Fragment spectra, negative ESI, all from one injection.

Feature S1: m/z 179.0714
179.0713 100 C10H11O3- (precursor)
136.0165 26 C7H4O3-•
137.0245 24 C7H5O3- (loss of C3H6)
93.0346 12 C6H5O- (loss of C4H6O2)
96.9601 8
92.0266 6 C6H4O-•
177.0920 4
96.9696 2
108.0218 2
138.0280 2
95.0139 2 C5H3O2- (loss of C5H8O)
149.0972 2
163.0392 1
94.9806 1
59.0136 1
94.0378 1
162.0258 1
135.0451 1
-> [M-H]- of Propylparaben (C10H12O3); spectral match. CCCOC(=O)c1ccc(O)cc1 Ambiguous: Ethyl 2-methoxybenzoate (CCOC(=O)c1ccccc1OC) fits too. Retention time: 1.2 min. CE 30.

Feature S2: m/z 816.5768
279.2330 100 C18H31O2-
255.2330 36 C16H31O2-
280.2360 17
59.0138 16 C2H3O2-
742.5458 14
743.5388 9
256.2366 8
61.9882 7
168.0429 6 C4H11NO4P-
279.2647 3
78.9589 2
487.9222 2
91.9190 2
-> Likely formula C42H80NO8P ([M+CH3COO]-, ion C44H83NO10P-). Likely class: Glycerophospholipids. Estimated probability 0.99. Retention time: 1.4 min. CE 30.

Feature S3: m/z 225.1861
59.0138 100 C2H3O2-
225.1859 26 C14H25O2- (precursor)
141.0169 6
167.0197 4
-> The ion is C14H25O2-. Estimated probability 0.93. Retention time: 1.6 min. CE 30.
Possible structures for C14H26O2 [M-H]- (probability): 7E-Dodecenyl acetate, CCCCC=CCCCCCCOC(C)=O (25%); other (75%)

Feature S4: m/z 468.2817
61.9883 100
59.0138 32 C2H3O2-
370.8685 6
406.2881 3
407.2838 3
-> Precursor ion composition C21H42NO10-; no structure assigned. Retention time: 1.8 min. CE 30.

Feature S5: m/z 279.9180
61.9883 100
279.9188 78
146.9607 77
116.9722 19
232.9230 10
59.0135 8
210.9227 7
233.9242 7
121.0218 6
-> The ion is C2F6NO4S2-. Estimated probability 1.00. Retention time: 2.7 min. CE 30.

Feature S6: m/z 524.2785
327.2334 100 C22H31O2-
196.0381 88 C5H11NO5P-
279.2324 59 C18H31O2-
59.0138 56 C2H3O2-
61.9884 43
283.2442 41
328.2373 38
140.0118 32 C2H7NO4P-
78.9590 30 O3P-
141.0170 29
524.2768 29 C27H43NO7P- (precursor)
214.0486 28 C5H13NO6P-
361.2373 25
154.9472 13
284.2477 11
217.0024 10
72.0221 8
91.9178 8
-> Lipid: LPE 22:6 (C27H44NO7P, [M-H]-). Retention time: 3.0 min. CE 30.

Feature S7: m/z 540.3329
255.2330 100 C16H31O2-
61.9883 87
480.3098 32 C23H47NO7P- (loss of C2H4O2)
59.0138 24 C2H3O2-
256.2364 20
217.0024 16
481.3148 9
224.0697 9 C7H15NO5P-
374.9922 5
78.9590 3
389.2573 3
478.3256 2
91.9171 2
479.3293 2
-> lysophosphatidylcholine; LPC 16:0; C24H50NO7P; [M+HCOO]-. Retention time: 7.0 min. CE 30.

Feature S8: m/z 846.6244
281.2486 100 C18H33O2-
283.2644 34 C18H35O2-
282.2522 17
772.5837 14
168.0427 12 C4H11NO4P-
59.0138 10 C2H3O2-
78.9590 10 O3P-
773.5884 7
284.2687 5
61.9883 4
771.6328 3
91.9164 3
279.2327 2
281.2809 2
-> phosphatidylcholine; PC 18:0_18:1; C44H86NO8P; [M+CH3COO]-. Retention time: 8.6 min. CE 30.

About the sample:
Source: Homo sapiens
MS platform: Thermo Q Exactive Orbitrap
Study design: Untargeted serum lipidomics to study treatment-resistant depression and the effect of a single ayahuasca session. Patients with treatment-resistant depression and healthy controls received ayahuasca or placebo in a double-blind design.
Sample metadata: clinical group: treatment-resistant depression; treatment: ayahuasca; material: blood serum; chromatography: Reversed phase; ACQUITY UPLC BEH C18 (50 x 2.1 mm, 1.7 µm); sample source: Blood serum
Title: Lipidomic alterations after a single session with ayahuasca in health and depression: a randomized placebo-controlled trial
